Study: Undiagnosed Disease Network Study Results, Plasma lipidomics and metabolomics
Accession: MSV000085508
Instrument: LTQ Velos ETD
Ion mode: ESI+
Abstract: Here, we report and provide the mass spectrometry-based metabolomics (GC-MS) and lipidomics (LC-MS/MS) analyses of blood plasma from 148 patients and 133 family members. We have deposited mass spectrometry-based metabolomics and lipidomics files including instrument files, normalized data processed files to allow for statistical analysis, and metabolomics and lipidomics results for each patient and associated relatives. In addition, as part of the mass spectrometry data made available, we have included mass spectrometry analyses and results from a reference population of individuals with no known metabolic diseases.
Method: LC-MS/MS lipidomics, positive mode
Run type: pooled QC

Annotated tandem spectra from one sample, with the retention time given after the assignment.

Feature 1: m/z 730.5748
95.085 3
97.101 2
109.101 3
111.117 1
121.101 3
135.117 3
149.133 2
247.243 2
265.253 3
294.316 10 C20H40N+
312.327 1
339.290 100 C21H39O3+
367.322 1
392.293 16
Assignment: The ion is C41H81NO7P+. Class: Glycerophospholipids. Estimated probability 1.00. Observed at 23.02 min.

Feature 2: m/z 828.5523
95.085 2
146.982 53 C2H5NaO4P+
184.074 2
203.180 2
337.275 7 C21H37O3+
465.239 2
489.239 5
623.505 15 C41H67O4+
624.509 2
645.487 100
646.491 15
769.480 9 C43H71NaO8P+ loss of C3H9N
770.483 1
828.555 2 C46H80NNaO8P+ (precursor)
Assignment: Likely formula C46H80NO8P ([M+Na]+, ion C46H80NNaO8P+). Class: Glycerophospholipids. Estimated probability 0.99. Observed at 17.34 min.

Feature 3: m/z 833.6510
146.982 13 C2H5NaO4P+
184.074 1
610.595 3
628.604 2
650.587 100
651.590 35
774.579 33 C44H82NNaO6P+ loss of C3H9N
775.583 13
833.654 3 C47H91N2NaO6P+ (precursor)
Assignment: Likely formula C47H91N2O6P ([M+Na]+, ion C47H91N2NaO6P+). Estimated probability 1.00. Observed at 22.16 min.

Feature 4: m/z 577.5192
95.085 33 C7H11+
97.101 15 C7H13+
109.101 24 C8H13+
111.117 8 C8H15+
121.101 13 C9H13+
123.117 13 C9H15+
135.117 14 C10H15+
137.133 6 C10H17+
149.133 7 C11H17+
151.148 4 C11H19+
239.238 10 C16H31O+
247.243 7 C18H31+
265.253 15 C18H33O+
577.520 100 C37H69O4+ (precursor)
Assignment: The ion is C37H69O4+. Class: Glycerolipids. Estimated probability 1.00. Observed at 16.61 min.

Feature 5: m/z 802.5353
146.982 40 C2H5NaO4P+
313.275 7 C19H37O3+
441.238 2
487.223 4 C25H37NaO6P+
597.489 15 C39H65O4+
598.494 1
619.471 100
620.475 8
743.463 16 C41H69NaO8P+ loss of C3H9N
744.468 1
802.538 4 C44H78NNaO8P+ (precursor)
Assignment: Likely formula C44H78NO8P ([M+Na]+, ion C44H78NNaO8P+). Estimated probability 0.99. Observed at 17.36 min.

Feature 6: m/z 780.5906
91.054 4 C7H7+
93.070 5 C7H9+
95.085 7 C7H11+
105.070 4 C8H9+
107.086 5 C8H11+
119.086 6 C9H11+
121.101 7 C9H13+
133.101 4 C10H13+
294.316 13 C20H40N+
361.274 10 C23H37O3+
389.306 100 C25H41O3+
392.293 19
420.324 4 C22H47NO4P+
749.536 4
Assignment: The ion is C45H83NO7P+. Class: Glycerophospholipids. Estimated probability 1.00. Observed at 22.87 min.

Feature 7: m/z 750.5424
91.054 7 C7H7+
93.070 8 C7H9+
95.085 9 C7H11+
105.070 7 C8H9+
119.086 10 C9H11+
133.101 7 C10H13+
184.074 100 C5H15NO4P+
203.180 7 C15H23+
292.301 7 C20H38N+
354.280 22 C24H36NO+
361.275 34 C23H37O3+
387.290 22 C25H39O3+
390.278 14
609.526 58 C41H69O3+
Assignment: The ion is C43H77NO7P+. Class: Glycerophospholipids. Estimated probability 0.99. Observed at 20.03 min.

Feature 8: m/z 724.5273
93.070 8 C7H9+
95.085 9 C7H11+
105.070 9 C8H9+
107.086 7 C8H11+
119.086 15 C9H11+
121.101 10 C9H13+
129.055 11 C6H9O3+
131.086 7 C10H11+
133.101 12 C10H13+
203.180 20 C15H23+
266.285 22 C18H36N+
269.227 9 C20H29+
361.274 100 C23H37O3+
364.262 39 C18H39NO4P+
Assignment: The ion is C41H75NO7P+. Class: Glycerophospholipids. Estimated probability 1.00. Observed at 20.21 min.

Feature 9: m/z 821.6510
146.982 12 C2H5NaO4P+
184.074 15
598.594 2
616.604 2
638.586 100
639.590 19
762.579 38 C43H82NNaO6P+ loss of C3H9N
763.583 8
821.653 4 C46H91N2NaO6P+ (precursor)
Assignment: Likely formula C46H91N2O6P ([M+Na]+, ion C46H91N2NaO6P+). Estimated probability 0.99. Observed at 22.82 min.

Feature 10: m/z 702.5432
95.085 3
97.101 2
109.101 2
121.101 3
135.117 3
149.133 2
247.242 2
265.253 3
266.285 7 C18H36N+
311.259 5 C19H35O3+
313.275 24 C19H37O3+
339.290 100 C21H39O3+
364.262 15 C18H39NO4P+
390.277 4
Assignment: Likely formula C39H76NO7P ([M+H]+, ion C39H77NO7P+). Class: Glycerophospholipids. Estimated probability 0.99. Observed at 21.77 min.

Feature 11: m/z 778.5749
91.054 9 C7H7+
93.070 12 C7H9+
95.085 12 C7H11+
105.070 8 C8H9+
107.086 8 C8H11+
119.086 10 C9H11+
121.101 10 C9H13+
184.074 34 C5H15NO4P+
292.300 11 C20H38N+
354.280 21 C24H36NO+
387.290 23 C25H39O3+
389.306 100 C25H41O3+
390.278 18
637.556 70 C43H73O3+
Assignment: The ion is C45H81NO7P+. Estimated probability 1.00. Observed at 21.77 min.

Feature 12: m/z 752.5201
95.086 2
146.982 100 C2H5NaO4P+
184.074 5
211.206 2
263.238 2
413.207 2
465.239 7 C23H39NaO6P+
547.474 51 C35H63O4+
548.476 5
569.455 91
570.458 9
693.448 21 C37H67NaO8P+ loss of C3H9N
694.453 2
752.522 6 C40H76NNaO8P+ (precursor)
Assignment: Likely formula C40H76NO8P ([M+Na]+, ion C40H76NNaO8P+). Class: Glycerophospholipids. Estimated probability 0.99. Observed at 16.84 min.

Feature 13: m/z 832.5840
146.982 65 C2H5NaO4P+
162.956 4
184.074 1
239.237 1
441.239 2
478.331 2
517.270 5 C27H43NaO6P+
627.536 29
628.540 6
649.518 100
650.522 19
773.509 22 C43H75NaO8P+ loss of C3H9N
774.514 5
832.584 6 C46H84NNaO8P+ (precursor)
Assignment: Likely formula C46H84NO8P ([M+Na]+, ion C46H84NNaO8P+). Estimated probability 0.93. Observed at 20.14 min.

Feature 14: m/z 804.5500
146.982 52 C2H5NaO4P+
184.074 8
263.237 1
465.238 3
502.330 1
599.505 27 C39H67O4+
621.486 100
745.479 41 C41H71NaO8P+ loss of C3H9N
804.552 20 C44H80NNaO8P+ (precursor)
Assignment: Likely formula C44H80NO8P ([M+Na]+, ion C44H80NNaO8P+). Class: Glycerophospholipids. Estimated probability 0.95. Observed at 17.77 min.

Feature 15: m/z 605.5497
93.070 4 C7H9+
95.085 30 C7H11+
97.101 16 C7H13+
109.101 21 C8H13+
111.117 10 C8H15+
121.101 13 C9H13+
123.117 11 C9H15+
135.117 13 C10H15+
137.133 6 C10H17+
149.133 8 C11H17+
247.242 7 C18H31+
265.253 18 C18H33O+
267.269 7 C18H35O+
605.551 100 C39H73O4+ (precursor)
Assignment: Likely formula C39H74O5 ([M+H-H2O]+, ion C39H73O4+). Class: Glycerolipids. Estimated probability 0.95. Observed at 18.62 min.

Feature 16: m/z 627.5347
91.054 26 C7H7+
93.070 15 C7H9+
95.085 39 C7H11+
97.101 12 C7H13+
105.070 23 C8H9+
109.101 25 C8H13+
119.086 31 C9H11+
121.101 11 C9H13+
123.117 11 C9H15+
133.101 24 C10H13+
203.180 22 C15H23+
341.306 100 C21H41O3+
395.316 11 C24H43O4+
627.535 29 C41H71O4+ (precursor)
Assignment: Likely formula C41H72O5 ([M+H-H2O]+, ion C41H71O4+). Estimated probability 0.95. Observed at 21.10 min.

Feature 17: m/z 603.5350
93.070 14 C7H9+
95.085 72 C7H11+
97.101 22 C7H13+
107.086 12 C8H11+
109.101 48 C8H13+
111.117 10 C8H15+
121.101 17 C9H13+
123.117 32 C9H15+
133.101 12 C10H13+
135.117 13 C10H15+
137.133 17 C10H17+
161.133 10 C12H17+
263.238 21 C18H31O+
603.536 100 C39H71O4+ (precursor)
Assignment: Likely formula C39H72O5 ([M+H-H2O]+, ion C39H71O4+). Class: Glycerolipids. Estimated probability 0.92. Observed at 17.16 min.

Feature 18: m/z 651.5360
91.054 37 C7H7+
93.070 27 C7H9+
95.085 44 C7H11+
97.101 16 C7H13+
105.070 27 C8H9+
109.101 28 C8H13+
117.070 25 C9H9+
119.086 26 C9H11+
123.117 14 C9H15+
131.086 36 C10H11+
133.101 18 C10H13+
145.102 24 C11H13+
341.306 14 C21H41O3+
651.536 100 C43H71O4+ (precursor)
Assignment: Likely formula C43H72O5 ([M+H-H2O]+, ion C43H71O4+). Class: Glycerolipids. Estimated probability 0.95. Observed at 16.64 min.

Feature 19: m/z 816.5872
95.085 2
97.101 9 C7H13+
109.101 2
111.117 6 C8H15+
125.133 2
146.982 54 C2H5NaO4P+
184.074 4
307.300 2
611.541 30
633.523 92
634.529 4
757.516 100 C43H75NaO7P+ loss of C3H9N
758.520 5
816.590 7 C46H84NNaO7P+ (precursor)
Assignment: Likely formula C46H84NO7P ([M+Na]+, ion C46H84NNaO7P+). Class: Glycerophospholipids. Estimated probability 0.95. Observed at 20.09 min.

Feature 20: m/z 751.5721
146.982 13 C2H5NaO4P+
528.515 3
546.526 3
568.508 100
692.500 30 C38H72NNaO6P+ loss of C3H9N
751.577 2 C41H81N2NaO6P+ (precursor)
Assignment: Lipid SM 36:2;O2 (C41H81N2O6P, [M+Na]+); chains and positions are not fixed. Estimated probability 0.99. Observed at 18.66 min.

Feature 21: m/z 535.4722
93.070 6 C7H9+
95.085 30 C7H11+
97.101 17 C7H13+
107.086 6 C8H11+
109.101 33 C8H13+
111.117 8 C8H15+
121.101 22 C9H13+
123.117 15 C9H15+
135.117 19 C10H15+
149.133 6 C11H17+
191.180 12 C14H23+
209.190 23 C14H25O+
253.253 9 C17H33O+
535.473 100 C34H63O4+ (precursor)
Assignment: The ion is C34H63O4+. Estimated probability 0.95. Observed at 18.04 min.

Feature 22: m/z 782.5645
95.085 3
146.982 100 C2H5NaO4P+
184.074 26
185.077 4
265.253 3
441.238 3
467.254 6 C23H41NaO6P+
577.520 46
578.524 7
599.502 55
600.506 8
723.495 12 C39H73NaO8P+ loss of C3H9N
724.500 2
782.568 4 C42H82NNaO8P+ (precursor)
Assignment: Lipid PC 34:1 (C42H82NO8P, [M+Na]+); chains and positions are not fixed. Estimated probability 0.97. Observed at 20.32 min.

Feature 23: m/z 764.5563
95.085 5 C7H11+
97.065 3
109.101 4
121.101 4 C9H13+
135.117 4
146.982 100 C2H5NaO4P+
164.009 3
279.269 30 C19H35O+
559.510 16 C37H67O3+
581.492 23
601.522 3
623.503 4
705.484 73 C39H71NaO7P+ loss of C3H9N
764.559 7 C42H80NNaO7P+ (precursor)
Assignment: Likely formula C42H80NO7P ([M+Na]+, ion C42H80NNaO7P+). Class: Glycerophospholipids. Estimated probability 0.98. Observed at 20.02 min.

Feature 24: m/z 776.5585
91.054 10 C7H7+
93.070 9 C7H9+
95.085 6 C7H11+
105.070 7 C8H9+
107.086 6 C8H11+
117.070 6 C9H9+
119.086 8 C9H11+
131.086 8 C10H11+
133.102 7 C10H13+
145.102 6 C11H13+
184.074 19 C5H15NO4P+
294.316 21 C20H40N+
385.275 100 C25H37O3+
392.294 26
Assignment: The ion is C45H79NO7P+. Class: Glycerophospholipids. Estimated probability 1.00. Observed at 21.49 min.

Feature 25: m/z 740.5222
91.054 6 C7H7+
93.070 4 C7H9+
95.085 11 C7H11+
105.070 6 C8H9+
109.101 7 C8H13+
119.086 10 C9H11+
123.117 5 C9H15+
133.101 8 C10H13+
203.180 15 C15H23+
239.237 9 C16H31O+
313.274 90 C19H37O3+
330.280 9 C22H36NO+
367.284 7 C22H39O4+
599.504 100 C39H67O4+
Assignment: [M+H]+ of PE 36:4, C41H74NO8P (rule-based lipid annotation). Observed at 19.23 min.

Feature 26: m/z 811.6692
184.073 100 C5H15NO4P+
627.622 1
750.588 1
751.628 18 C45H86NO5P+•
752.629 8
782.152 2
792.949 1
793.767 22
Assignment: Lipid: SM 42:3;O2 (C47H91N2O6P, [M+H]+). Observed at 22.57 min.

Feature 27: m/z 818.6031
146.982 64 C2H5NaO4P+
203.180 1
429.275 2
613.557 28 C41H73O3+
614.562 3
635.539 87
636.542 9
759.531 100 C43H77NaO7P+ loss of C3H9N
760.535 12
818.605 5 C46H86NNaO7P+ (precursor)
Assignment: Likely formula C46H86NO7P ([M+Na]+, ion C46H86NNaO7P+). Class: Glycerophospholipids. Estimated probability 0.99. Observed at 21.73 min.
